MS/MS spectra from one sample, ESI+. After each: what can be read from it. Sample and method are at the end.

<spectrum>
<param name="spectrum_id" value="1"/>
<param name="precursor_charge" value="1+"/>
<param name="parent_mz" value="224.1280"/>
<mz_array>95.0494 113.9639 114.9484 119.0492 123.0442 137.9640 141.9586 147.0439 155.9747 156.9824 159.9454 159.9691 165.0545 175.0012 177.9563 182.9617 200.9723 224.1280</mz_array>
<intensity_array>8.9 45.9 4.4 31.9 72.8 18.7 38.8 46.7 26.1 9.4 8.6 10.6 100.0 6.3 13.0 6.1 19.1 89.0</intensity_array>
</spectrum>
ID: Composition C12H18NO3+; not identified further. Estimated probability 0.96. Eluted at 55 s.

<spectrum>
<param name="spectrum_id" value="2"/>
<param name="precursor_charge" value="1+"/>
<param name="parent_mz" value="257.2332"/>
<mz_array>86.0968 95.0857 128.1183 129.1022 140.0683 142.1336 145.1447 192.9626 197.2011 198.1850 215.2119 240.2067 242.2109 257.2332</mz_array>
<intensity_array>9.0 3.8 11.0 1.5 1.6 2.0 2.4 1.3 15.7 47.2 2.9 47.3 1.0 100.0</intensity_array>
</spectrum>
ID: Ion C13H29N4O+, likely [M+H]+ of C13H28N4O; structure open. Class: Fatty Acyls. Estimated probability 0.93. Eluted at 202 s.

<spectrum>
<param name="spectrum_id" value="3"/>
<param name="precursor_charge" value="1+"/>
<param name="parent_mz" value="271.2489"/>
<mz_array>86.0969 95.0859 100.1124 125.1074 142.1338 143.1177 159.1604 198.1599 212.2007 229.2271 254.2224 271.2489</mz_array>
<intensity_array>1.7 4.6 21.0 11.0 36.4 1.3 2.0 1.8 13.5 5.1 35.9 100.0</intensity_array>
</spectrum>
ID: Ion C14H31N4O+, likely [M+H]+ of C14H30N4O; structure open. Estimated probability 0.93. Eluted at 214 s.

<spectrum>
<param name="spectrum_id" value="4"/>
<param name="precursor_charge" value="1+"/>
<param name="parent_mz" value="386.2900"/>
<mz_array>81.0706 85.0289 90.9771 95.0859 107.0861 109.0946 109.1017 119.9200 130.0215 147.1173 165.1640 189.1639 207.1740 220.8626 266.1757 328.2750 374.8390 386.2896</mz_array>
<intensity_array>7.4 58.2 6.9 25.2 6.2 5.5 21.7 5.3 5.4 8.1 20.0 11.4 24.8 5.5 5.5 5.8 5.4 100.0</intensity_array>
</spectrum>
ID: Composition C21H40NO5+; not identified further. Estimated probability 0.99. Eluted at 227 s.

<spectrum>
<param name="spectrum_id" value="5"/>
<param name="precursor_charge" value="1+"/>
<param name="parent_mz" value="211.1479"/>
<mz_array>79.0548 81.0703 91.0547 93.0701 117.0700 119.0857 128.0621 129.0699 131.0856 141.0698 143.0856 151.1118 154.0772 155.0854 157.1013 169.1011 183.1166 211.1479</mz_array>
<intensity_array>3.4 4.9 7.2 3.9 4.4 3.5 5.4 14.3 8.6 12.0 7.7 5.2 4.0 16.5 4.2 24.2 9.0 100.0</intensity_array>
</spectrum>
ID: Composition C16H19+; not identified further. Estimated probability 0.99. Eluted at 264 s.

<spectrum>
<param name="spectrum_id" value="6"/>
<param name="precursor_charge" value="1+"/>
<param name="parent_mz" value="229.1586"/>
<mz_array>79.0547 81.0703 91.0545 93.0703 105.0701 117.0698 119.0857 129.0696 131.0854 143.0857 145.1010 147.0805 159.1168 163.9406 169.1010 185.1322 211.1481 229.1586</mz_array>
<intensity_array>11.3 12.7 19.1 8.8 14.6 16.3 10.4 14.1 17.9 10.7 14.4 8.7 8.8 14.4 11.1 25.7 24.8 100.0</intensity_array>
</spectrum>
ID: Main product ions: 211.1481 C16H19+, 185.1322 C14H17+, 91.0545 C7H7+. Composition C16H21O+; not identified further. Estimated probability 1.00. Eluted at 272 s.

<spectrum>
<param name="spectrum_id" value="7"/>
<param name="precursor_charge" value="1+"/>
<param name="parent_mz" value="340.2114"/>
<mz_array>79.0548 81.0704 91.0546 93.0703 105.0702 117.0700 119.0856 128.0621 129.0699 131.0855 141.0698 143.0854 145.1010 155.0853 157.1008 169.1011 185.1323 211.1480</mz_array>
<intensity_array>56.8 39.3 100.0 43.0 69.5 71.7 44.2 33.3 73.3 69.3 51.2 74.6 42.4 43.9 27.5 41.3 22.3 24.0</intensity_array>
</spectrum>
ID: Fragment formulas: 143.0854 C11H11+, 91.0546 C7H7+. Ion C18H30NO5+, likely [M+NH4]+ of C18H26O5; structure open. Estimated probability 0.95. Eluted at 274 s.

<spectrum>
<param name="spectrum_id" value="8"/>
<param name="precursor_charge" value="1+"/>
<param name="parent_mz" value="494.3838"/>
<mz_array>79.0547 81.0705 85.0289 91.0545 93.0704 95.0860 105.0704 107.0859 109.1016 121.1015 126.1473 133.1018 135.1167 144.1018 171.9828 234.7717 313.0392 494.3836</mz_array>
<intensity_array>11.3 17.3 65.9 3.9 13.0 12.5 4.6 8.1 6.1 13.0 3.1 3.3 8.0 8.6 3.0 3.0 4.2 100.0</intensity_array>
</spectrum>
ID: Peaks explained: 121.1015 C9H13+, 95.0860 C7H11+, 93.0704 C7H9+, 85.0289 C4H5O2+, 81.0705 C6H9+, 79.0547 C6H7+. acylcarnitine; CAR 22:3;O; C29H51NO5; [M+H]+. Eluted at 289 s.

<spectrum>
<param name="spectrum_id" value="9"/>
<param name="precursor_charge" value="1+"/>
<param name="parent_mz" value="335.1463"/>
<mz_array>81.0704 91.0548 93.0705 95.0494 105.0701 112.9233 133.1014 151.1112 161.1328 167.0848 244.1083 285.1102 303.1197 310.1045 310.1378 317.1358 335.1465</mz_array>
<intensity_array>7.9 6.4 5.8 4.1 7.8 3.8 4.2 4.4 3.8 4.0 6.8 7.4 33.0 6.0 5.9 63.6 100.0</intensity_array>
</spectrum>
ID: Fragment formulas: 317.1358 C16H22NaO5+, 151.1112 C10H15O+, 105.0701 C8H9+, 93.0705 C7H9+, 91.0548 C7H7+, 81.0704 C6H9+. Ion C16H24NaO6+, likely [M+Na]+ of C16H24O6; structure open. Estimated probability 0.98. Eluted at 300 s.

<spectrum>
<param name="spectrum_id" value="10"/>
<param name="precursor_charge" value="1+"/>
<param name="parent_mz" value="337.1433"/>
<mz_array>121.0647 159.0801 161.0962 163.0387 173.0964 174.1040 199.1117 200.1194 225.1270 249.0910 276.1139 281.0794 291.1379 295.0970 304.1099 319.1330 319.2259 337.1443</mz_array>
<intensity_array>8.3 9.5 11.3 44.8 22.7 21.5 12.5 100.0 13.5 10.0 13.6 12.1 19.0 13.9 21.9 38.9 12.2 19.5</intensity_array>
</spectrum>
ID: Fragment formulas: 319.1330 C21H19O3+, 295.0970 C18H15O4+, 291.1379 C20H19O2+, 225.1270 C16H17O+, 173.0964 C12H13O+, 163.0387 C9H7O3+. Composition C21H21O4+; not identified further. Estimated probability 0.93. Eluted at 302 s.

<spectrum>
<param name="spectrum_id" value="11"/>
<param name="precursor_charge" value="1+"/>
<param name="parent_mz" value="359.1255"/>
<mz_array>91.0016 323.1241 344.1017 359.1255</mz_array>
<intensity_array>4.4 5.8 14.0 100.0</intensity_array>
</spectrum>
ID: Composition C21H20NaO4+; not identified further. Another ion of the same compound would help confirm this. Estimated probability 0.91. Eluted at 303 s.

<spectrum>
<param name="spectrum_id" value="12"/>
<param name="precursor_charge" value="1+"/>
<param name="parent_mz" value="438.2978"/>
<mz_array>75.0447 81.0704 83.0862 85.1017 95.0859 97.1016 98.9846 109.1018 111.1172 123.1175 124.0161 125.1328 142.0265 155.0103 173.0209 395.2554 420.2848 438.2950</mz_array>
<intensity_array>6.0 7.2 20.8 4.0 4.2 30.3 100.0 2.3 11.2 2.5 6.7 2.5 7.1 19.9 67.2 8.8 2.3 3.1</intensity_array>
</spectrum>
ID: Fragment formulas: 173.0209 C3H10O6P+, 98.9846 H4O4P+, 97.1016 C7H13+, 83.0862 C6H11+. Composition C21H45NO6P+; not identified further. Class: Glycerophospholipids. Estimated probability 1.00. Eluted at 330 s.

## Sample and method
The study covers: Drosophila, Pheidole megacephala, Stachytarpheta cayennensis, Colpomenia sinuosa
Mass spectrometer: Q Exactive
Preparation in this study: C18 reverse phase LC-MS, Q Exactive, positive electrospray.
Material: insect
Latitude and longitude as deposited: 21.64 N, 158.07 W
Extract: methanol-water (4:1)
Method: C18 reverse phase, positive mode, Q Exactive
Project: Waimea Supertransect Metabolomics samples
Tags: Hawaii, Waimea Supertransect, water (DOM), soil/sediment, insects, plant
